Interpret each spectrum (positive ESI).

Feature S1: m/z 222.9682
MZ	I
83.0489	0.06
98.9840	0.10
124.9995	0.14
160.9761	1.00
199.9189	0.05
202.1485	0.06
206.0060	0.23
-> Composition C4H10Cl2O4P+; not identified further. May be an in-source fragment. RT 1614 s.

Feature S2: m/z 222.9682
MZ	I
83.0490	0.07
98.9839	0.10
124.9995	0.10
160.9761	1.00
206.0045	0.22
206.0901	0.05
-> Composition C4H10Cl2O4P+; not identified further. May be an in-source fragment. RT 1619 s.

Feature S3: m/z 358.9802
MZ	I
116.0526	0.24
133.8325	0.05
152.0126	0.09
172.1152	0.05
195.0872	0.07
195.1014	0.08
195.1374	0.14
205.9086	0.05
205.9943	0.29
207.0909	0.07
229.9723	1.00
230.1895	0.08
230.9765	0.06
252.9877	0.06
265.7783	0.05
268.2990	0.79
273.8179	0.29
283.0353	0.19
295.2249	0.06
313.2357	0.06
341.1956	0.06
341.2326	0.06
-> Unknown. RT 1655 s.

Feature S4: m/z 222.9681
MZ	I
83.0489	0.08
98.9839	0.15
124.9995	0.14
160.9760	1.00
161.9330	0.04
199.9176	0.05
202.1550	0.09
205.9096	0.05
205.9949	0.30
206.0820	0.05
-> Composition C4H10Cl2O4P+; not identified further. May be an in-source fragment. RT 1658 s.

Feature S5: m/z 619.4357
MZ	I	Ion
205.9988	0.15
221.1538	0.05	C14H21O2+
273.8197	0.21
284.0800	0.04
352.2389	0.04
391.2843	0.18	C24H39O4+
411.3265	0.05	C28H43O2+
437.3407	0.12	C30H45O2+ loss of C10H14O3
472.3192	0.08
538.3661	0.20	C34H50O5+•
539.3687	0.08
583.4149	0.42	C40H55O3+ loss of 2 H2O
600.4170	0.10
601.4249	1.00	C40H57O4+ loss of H2O
619.4391	0.64	C40H59O5+ (precursor)
-> Ion C40H59O5+, likely [M+H]+ of C40H58O5; structure open. RT 1660 s.

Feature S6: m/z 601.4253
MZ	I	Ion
205.9990	0.06
221.1536	0.12	C14H21O2+
273.8192	0.08
391.2843	0.05	C24H39O4+
491.3517	0.19	C33H47O3+ loss of C7H10O
509.3622	0.26	C33H49O4+ loss of C7H8
565.4028	0.07	C40H53O2+ loss of 2 H2O
583.4140	1.00	C40H55O3+ loss of H2O
-> Best ion formula, uncertain: C40H57O4+. RT 1667 s.

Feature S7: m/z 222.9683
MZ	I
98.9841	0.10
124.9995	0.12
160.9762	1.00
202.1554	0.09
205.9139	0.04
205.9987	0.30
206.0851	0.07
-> Composition C4H10Cl2O4P+; not identified further. May be an in-source fragment. RT 1700 s.

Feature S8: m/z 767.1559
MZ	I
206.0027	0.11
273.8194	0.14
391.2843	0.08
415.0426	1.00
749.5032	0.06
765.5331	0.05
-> No annotation. RT 1704 s.

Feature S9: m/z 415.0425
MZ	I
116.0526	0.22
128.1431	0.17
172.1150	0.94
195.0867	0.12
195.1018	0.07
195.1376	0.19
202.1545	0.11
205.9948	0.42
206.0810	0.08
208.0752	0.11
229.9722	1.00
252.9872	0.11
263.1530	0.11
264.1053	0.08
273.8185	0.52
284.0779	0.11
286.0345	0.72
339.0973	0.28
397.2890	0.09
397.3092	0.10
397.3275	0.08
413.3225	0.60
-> Not annotated. RT 1733 s.

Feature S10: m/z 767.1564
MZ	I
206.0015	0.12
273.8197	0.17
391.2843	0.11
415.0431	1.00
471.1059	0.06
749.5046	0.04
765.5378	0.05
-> Unknown. RT 1746 s.

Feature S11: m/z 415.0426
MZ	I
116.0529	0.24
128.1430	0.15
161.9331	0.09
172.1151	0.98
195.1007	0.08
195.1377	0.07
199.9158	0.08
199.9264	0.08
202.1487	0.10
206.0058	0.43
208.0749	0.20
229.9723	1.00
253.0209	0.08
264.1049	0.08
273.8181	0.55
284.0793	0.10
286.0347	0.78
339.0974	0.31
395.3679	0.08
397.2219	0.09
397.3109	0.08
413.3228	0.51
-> Unassigned. RT 1759 s.

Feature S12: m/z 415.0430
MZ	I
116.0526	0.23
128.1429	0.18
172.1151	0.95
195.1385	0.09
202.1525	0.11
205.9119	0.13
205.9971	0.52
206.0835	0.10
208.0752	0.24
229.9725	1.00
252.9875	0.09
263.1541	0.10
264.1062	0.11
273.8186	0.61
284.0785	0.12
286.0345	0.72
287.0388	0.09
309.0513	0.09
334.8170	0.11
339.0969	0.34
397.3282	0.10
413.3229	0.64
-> Unassigned. RT 1782 s.

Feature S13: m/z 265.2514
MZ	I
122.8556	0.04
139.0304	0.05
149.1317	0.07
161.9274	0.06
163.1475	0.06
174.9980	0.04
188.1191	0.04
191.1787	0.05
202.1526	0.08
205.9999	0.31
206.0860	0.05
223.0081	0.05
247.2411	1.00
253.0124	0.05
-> No annotation. RT 1828 s.

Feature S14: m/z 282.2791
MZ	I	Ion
134.0961	0.09
149.1320	0.05	C11H17+ loss of C7H19NO
163.1478	0.05
170.0960	0.14
177.1631	0.05
194.0959	0.05
196.1113	0.09
197.1191	0.06
205.9984	0.14
210.1270	0.48
211.1300	0.05
226.1585	0.28
227.1606	0.06
247.2411	0.71	C18H31+ loss of H2O + NH3
263.1639	0.04
263.1990	0.05
263.2365	0.08
265.2516	1.00	C18H33O+ loss of NH3
273.8184	0.19
-> Composition C18H36NO+; not identified further. RT 1832 s.

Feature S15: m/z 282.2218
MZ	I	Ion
134.0961	1.00	C9H12N+ loss of C11H16
135.0996	0.07
170.0960	0.12	C12H12N+ loss of C8H16
180.0803	0.08
181.0882	0.13
182.0959	0.15	C13H12N+ loss of C7H16
196.1116	0.22	C14H14N+ loss of C6H14
205.9911	0.09
210.1270	0.44	C15H16N+ loss of C5H12
211.1352	0.58	C15H17N+•
212.1379	0.08
226.1589	0.04	C16H20N+ loss of C4H8
247.2412	0.21
263.2363	0.04
265.2517	0.25
273.8185	0.10
282.2207	0.23	C20H28N+ (precursor)
-> Ion C20H28N+, likely [M+H]+ of C20H27N; structure open. Likely class: Benzene and substituted derivatives. RT 1848 s.
Structure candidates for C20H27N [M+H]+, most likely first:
0.32 N-phenyl-4-(2,4,4-trimethylpentan-2-yl)aniline, CC(C)(C)CC(C)(C)c1ccc(Nc2ccccc2)cc1
0.04 DBDPA, CC(C)(C)c1ccc(Nc2ccc(C(C)(C)C)cc2)cc1
0.64 not listed

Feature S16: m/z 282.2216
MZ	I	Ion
134.0960	1.00	C9H12N+ loss of C11H16
135.0994	0.09
170.0961	0.09	C12H12N+ loss of C8H16
181.0880	0.05
182.0957	0.04	C13H12N+ loss of C7H16
196.1115	0.08	C14H14N+ loss of C6H14
205.9937	0.10
210.1270	0.41	C15H16N+ loss of C5H12
211.1351	0.70	C15H17N+•
212.1378	0.09
247.2411	0.23
263.2361	0.07
265.2517	0.29
272.2909	0.04
282.2206	0.19	C20H28N+ (precursor)
-> Ion C20H28N+, likely [M+H]+ of C20H27N; structure open. Likely class: Benzene and substituted derivatives. RT 1859 s.
Structure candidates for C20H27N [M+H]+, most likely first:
0.32 N-phenyl-4-(2,4,4-trimethylpentan-2-yl)aniline, CC(C)(C)CC(C)(C)c1ccc(Nc2ccccc2)cc1
0.04 DBDPA, CC(C)(C)c1ccc(Nc2ccc(C(C)(C)C)cc2)cc1
0.64 not listed

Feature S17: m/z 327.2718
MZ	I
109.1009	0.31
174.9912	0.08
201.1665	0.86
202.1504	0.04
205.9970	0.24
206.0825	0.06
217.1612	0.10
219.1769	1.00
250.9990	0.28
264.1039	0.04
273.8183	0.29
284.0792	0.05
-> Not annotated. RT 1922 s.

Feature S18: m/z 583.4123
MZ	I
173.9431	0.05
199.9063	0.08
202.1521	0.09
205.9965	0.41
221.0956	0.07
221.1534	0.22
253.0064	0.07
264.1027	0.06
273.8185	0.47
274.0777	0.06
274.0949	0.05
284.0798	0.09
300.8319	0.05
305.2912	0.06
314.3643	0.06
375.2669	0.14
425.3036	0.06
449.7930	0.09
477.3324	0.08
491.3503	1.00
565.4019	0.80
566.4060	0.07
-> No confident match or formula. RT 1936 s.

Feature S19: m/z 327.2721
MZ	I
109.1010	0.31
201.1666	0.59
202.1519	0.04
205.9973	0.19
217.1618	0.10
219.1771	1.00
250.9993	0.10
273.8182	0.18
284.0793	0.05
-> Not annotated. RT 1938 s.

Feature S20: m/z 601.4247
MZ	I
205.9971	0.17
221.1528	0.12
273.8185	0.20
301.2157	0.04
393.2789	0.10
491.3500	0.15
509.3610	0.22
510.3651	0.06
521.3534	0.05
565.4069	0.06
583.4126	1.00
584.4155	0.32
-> Not annotated. RT 1950 s.

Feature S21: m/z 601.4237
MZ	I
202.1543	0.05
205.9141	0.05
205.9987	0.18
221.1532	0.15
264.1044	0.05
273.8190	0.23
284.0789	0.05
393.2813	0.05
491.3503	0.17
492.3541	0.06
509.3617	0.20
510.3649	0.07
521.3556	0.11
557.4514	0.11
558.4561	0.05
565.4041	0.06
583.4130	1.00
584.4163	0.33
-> No annotation. RT 1964 s.

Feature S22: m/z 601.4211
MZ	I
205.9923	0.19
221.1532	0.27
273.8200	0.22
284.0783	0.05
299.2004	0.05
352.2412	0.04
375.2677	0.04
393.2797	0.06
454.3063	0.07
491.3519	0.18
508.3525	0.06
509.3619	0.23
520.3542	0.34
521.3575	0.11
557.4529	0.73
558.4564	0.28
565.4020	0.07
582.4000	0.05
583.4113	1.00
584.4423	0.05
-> Not annotated. RT 1979 s.

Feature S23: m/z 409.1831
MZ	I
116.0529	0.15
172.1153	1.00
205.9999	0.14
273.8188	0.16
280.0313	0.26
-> Not annotated. RT 1986 s.

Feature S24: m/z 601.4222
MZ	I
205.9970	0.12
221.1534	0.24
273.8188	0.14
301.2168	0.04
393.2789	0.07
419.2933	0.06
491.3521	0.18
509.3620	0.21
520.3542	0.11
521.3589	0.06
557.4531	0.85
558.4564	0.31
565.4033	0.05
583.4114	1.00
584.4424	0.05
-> Unassigned. RT 1989 s.

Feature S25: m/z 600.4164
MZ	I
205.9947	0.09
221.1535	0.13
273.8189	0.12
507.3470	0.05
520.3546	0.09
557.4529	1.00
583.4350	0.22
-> Unknown. RT 1997 s.

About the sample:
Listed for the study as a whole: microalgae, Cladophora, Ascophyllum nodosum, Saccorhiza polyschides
MS platform: LTQ Orbitrap
Preparation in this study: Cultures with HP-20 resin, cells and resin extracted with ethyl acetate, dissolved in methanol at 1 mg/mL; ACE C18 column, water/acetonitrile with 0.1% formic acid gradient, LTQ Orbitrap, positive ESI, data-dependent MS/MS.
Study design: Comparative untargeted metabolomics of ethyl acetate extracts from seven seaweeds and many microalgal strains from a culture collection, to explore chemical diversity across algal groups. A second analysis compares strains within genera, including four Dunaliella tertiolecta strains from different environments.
Strain: CCAP 849-1
Extract: ethyl acetate
Material: microalgal culture extract
Data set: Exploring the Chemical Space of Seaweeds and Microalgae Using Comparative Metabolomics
